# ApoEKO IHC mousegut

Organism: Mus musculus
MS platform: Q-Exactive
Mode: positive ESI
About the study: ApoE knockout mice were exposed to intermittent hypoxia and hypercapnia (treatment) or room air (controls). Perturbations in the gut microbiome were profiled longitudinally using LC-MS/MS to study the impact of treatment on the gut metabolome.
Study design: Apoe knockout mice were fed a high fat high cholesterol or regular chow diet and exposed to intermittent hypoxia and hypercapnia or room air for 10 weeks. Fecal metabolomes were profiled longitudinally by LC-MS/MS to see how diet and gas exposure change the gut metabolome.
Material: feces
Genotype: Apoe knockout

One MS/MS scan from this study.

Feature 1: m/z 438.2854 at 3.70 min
strong (>30%): 85.0287 [C4H5O2+] 123.0445 [C7H7O2+] 277.1804 [C17H25O3+] 438.2858 [C24H40NO6+ (precursor)]
medium (5-30%): 60.0813 [C3H10N+] 144.1025 [C7H14NO2+] 163.0757 [C10H11O2+] 278.1839 379.2123 [C21H31O6+]
weak (<5%): 86.0320 249.1853 [C16H25O2+]

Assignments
1 (438.2854): Fragments are those of a acylcarnitine. Mass fits CAR 17:4;O2, C24H39NO6, as [M+H]+.
